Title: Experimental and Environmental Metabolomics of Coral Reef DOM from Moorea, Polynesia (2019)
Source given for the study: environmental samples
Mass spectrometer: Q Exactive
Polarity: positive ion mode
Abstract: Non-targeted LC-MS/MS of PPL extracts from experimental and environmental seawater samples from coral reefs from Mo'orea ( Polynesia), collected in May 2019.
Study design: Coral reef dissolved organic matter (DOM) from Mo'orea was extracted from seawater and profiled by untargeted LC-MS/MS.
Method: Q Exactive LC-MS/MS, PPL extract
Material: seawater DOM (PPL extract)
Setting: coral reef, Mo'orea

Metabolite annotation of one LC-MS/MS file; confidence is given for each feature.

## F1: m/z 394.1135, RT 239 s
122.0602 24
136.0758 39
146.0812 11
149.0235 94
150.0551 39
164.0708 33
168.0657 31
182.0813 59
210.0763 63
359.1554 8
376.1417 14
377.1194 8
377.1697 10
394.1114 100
Composition C18H20NO9+; not identified further. Confidence 0.97.

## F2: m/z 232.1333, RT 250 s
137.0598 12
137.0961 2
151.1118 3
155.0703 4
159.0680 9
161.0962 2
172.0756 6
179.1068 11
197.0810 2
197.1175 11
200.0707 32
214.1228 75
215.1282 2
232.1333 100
Composition C14H18NO2+; not identified further. Confidence 0.97.

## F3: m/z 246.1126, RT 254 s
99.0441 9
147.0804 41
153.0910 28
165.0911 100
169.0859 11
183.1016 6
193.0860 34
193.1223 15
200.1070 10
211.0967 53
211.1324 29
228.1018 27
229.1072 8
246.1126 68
Composition C14H16NO3+; not identified further. Confidence 0.93.

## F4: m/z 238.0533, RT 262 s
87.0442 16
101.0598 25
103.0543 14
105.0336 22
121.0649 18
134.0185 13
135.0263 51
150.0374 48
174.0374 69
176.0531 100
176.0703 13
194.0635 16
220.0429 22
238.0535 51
C11H12NO3S+; most likely C11H11NO3S as [M+H]+. No structure assigned. Confidence 0.80.

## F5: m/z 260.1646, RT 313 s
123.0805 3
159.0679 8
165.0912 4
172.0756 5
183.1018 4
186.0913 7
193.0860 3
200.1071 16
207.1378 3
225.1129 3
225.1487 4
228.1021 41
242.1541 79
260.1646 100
Composition C16H22NO2+; not identified further. Confidence 0.98.

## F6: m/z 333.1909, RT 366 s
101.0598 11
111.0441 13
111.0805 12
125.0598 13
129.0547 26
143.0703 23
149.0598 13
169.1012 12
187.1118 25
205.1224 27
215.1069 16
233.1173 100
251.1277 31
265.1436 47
C16H29O7+; most likely C16H28O7 as [M+H]+. No structure assigned. Confidence 0.99.

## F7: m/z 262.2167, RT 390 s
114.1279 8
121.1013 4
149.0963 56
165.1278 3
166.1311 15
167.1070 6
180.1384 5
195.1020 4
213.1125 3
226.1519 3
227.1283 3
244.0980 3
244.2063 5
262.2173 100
Composition C17H28NO+; not identified further. Confidence 0.96.

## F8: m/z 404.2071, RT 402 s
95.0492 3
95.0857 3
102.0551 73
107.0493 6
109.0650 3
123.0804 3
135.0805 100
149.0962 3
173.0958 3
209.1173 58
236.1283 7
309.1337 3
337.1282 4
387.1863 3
C22H30NO6+; most likely C22H29NO6 as [M+H]+. No structure assigned. Confidence 0.93.

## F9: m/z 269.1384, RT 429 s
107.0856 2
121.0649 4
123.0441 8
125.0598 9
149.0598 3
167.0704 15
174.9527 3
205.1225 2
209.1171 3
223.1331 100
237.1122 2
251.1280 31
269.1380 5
Level 3: related to the [M+H]+ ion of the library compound, CC(C(=O)O)=C1CCC2(C)CCC(O)C(C)C2C1=O, with +O -CH2 (+1.9793 Da). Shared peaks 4, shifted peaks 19. So [M+H]+ of C14H20O5. The scaffold is a hypothesis.

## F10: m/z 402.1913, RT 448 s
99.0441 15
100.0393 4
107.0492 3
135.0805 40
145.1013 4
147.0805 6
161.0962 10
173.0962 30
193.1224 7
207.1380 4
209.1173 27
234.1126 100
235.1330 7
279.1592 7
C22H28NO6+; most likely C22H27NO6 as [M+H]+. No structure assigned. Confidence 0.94.
Candidates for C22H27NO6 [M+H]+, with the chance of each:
CC(C)(c1ccc(OCC(O)CO)cc1)c1ccc(OCC2CNC(=O)O2)cc1 (in silico): 0.22
other: 0.78

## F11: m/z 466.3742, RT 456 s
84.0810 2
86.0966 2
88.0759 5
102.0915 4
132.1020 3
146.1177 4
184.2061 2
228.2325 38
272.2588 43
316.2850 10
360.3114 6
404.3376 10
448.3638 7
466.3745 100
Tentative composition C24H52NO7+. Confidence 0.51.

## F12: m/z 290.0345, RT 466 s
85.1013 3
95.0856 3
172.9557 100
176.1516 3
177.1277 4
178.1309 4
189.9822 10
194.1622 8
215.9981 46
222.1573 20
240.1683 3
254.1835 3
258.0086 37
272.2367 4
C12H14Cl2NO3+; most likely C12H13Cl2NO3 as [M+H]+. No structure assigned. Confidence 0.97.
Candidates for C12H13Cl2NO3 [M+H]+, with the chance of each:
methyl 3-[(2,4-dichlorobenzoyl)amino]butanoate, COC(=O)CC(C)NC(=O)c1ccc(Cl)cc1Cl: 0.11
methyl 3-[(2,6-dichlorobenzoyl)amino]butanoate, COC(=O)CC(C)NC(=O)c1c(Cl)cccc1Cl: 0.09
other: 0.80

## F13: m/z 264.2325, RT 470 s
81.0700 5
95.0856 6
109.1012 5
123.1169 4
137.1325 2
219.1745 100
Composition C17H30NO+; not identified further. Confidence 0.99.

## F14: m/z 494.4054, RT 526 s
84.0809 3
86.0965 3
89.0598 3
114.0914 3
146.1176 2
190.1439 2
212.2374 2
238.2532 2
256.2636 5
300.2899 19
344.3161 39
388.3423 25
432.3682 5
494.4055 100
C26H56NO7+; most likely C26H55NO7 as [M+H]+. No structure assigned. Confidence 0.97.
Candidates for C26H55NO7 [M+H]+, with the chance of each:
CCCCCCCCCCCCN(CCOCCOCCO)CCOCCOCCOCCO (in silico): 0.22
other: 0.78

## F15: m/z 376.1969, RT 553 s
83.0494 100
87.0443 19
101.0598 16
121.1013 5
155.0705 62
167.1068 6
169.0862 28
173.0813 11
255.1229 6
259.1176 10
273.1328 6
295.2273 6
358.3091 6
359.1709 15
C17H30NO8+; most likely C17H26O8 as [M+NH4]+. No structure assigned. Confidence 0.98.

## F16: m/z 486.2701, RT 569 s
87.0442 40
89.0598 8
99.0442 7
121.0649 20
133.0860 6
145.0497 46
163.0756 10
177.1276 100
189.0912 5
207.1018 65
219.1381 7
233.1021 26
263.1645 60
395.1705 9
C24H40NO9+; most likely C24H36O9 as [M+NH4]+. No structure assigned. Class: Benzene and substituted derivatives. Confidence 0.95.
Candidates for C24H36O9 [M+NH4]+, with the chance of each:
Cc1cc(CCC(=O)OCCOCCOCCOC(=O)CCC(=O)O)cc(C(C)(C)C)c1O (in silico): 0.17
other: 0.83

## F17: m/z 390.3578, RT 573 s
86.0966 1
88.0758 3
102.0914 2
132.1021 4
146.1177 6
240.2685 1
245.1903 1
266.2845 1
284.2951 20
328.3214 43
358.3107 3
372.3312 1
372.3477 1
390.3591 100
Tentative composition C22H48NO4+. Confidence 0.60.

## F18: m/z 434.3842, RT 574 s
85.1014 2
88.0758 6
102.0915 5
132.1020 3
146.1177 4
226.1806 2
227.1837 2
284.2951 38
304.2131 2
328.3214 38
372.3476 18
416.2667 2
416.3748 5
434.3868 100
C24H52NO5+; most likely C24H51NO5 as [M+H]+. No structure assigned. Confidence 0.91.
Candidates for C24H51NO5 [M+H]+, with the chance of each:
CCCCCCCCCCCCCCN(CCO)CCOCCOCCOCCO: 0.30
CCCCCCCCCCCCCCN(CCOCCO)CCOCCOCCO (in silico): 0.08
other: 0.62

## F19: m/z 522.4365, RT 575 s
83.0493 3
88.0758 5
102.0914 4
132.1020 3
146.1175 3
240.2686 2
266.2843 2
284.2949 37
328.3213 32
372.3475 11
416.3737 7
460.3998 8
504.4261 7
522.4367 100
Tentative composition C28H60NO7+. Confidence 0.54.
Candidates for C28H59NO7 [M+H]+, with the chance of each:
CCCCCCCCCCCCCCN(CCOCCOCCO)CCOCCOCCOCCO (in silico): 0.09
CCCCCCCCCCCCCCN(CCOCCO)CCOCCOCCOCCOCCO (in silico): 0.04
other: 0.87

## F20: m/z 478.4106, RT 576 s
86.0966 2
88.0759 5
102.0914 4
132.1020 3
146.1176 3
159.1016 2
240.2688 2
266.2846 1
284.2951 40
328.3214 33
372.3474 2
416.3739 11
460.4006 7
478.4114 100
C26H56NO6+; most likely C26H55NO6 as [M+H]+. No structure assigned. Confidence 0.82.
Candidates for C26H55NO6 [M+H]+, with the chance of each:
CCCCCCCCCCCCCCN(CCOCCO)CCOCCOCCOCCO (in silico): 0.05
CCCCCCCCCCCCCCN(CCOCCOCCO)CCOCCOCCO (in silico): 0.05
other: 0.90

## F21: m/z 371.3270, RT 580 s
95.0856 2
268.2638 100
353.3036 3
Composition C21H43N2O3+; not identified further. Confidence 1.00.

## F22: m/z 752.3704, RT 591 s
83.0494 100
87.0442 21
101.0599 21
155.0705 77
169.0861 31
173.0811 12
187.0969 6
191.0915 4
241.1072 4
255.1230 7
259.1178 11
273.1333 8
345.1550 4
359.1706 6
C34H58NO17+; most likely C34H54O17 as [M+NH4]+. No structure assigned. Confidence 0.94.
Candidates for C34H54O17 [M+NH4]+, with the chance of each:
CCOC(=O)CC(C)OC(=O)CC(C)OC(=O)CC(C)OC(=O)CC(C)OC(=O)CC(C)OC(=O)CC(C)OC(=O)CC(C)OC(=O)CC(C)O (in silico): 0.10
other: 0.90

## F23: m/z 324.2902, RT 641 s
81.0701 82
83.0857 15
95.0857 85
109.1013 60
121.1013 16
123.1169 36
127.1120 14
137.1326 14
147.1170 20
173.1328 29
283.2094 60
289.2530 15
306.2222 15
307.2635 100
Composition C20H38NO2+; not identified further. Confidence 1.00.

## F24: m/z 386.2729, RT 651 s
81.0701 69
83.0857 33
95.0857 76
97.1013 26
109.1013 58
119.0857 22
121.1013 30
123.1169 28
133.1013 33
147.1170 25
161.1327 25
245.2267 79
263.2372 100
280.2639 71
Best formula C21H39NO3S as [M+H]+; not identified further.

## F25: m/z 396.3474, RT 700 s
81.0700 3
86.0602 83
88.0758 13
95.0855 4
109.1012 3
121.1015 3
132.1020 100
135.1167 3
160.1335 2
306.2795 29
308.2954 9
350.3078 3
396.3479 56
Composition C24H46NO3+; not identified further. Class: Carboxylic acids and derivatives. Confidence 1.00.

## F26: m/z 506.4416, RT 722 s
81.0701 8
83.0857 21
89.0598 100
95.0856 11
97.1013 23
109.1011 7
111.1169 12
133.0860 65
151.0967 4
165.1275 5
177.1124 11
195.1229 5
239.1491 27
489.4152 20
C28H60NO6+; most likely C28H56O6 as [M+NH4]+. No structure assigned. Confidence 0.98.
Candidates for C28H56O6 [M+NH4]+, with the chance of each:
CCCCCCCCC=CCCCCCCCCOCCOCCOCCOCCOCCO: 0.49
other: 0.51

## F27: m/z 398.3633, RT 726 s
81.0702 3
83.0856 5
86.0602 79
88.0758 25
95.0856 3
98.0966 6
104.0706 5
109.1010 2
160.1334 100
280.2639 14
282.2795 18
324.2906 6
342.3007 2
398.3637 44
Composition C24H48NO3+; not identified further. Confidence 0.99.

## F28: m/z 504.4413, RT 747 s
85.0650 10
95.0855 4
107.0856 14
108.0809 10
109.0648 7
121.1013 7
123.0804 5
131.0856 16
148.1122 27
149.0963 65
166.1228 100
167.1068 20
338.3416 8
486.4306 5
Composition C32H58NO3+; not identified further. Confidence 0.98.

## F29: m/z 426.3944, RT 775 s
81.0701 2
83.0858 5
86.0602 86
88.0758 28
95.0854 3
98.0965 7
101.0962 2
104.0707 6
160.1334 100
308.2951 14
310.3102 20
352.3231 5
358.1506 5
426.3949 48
Composition C26H52NO3+; not identified further. Confidence 0.99.
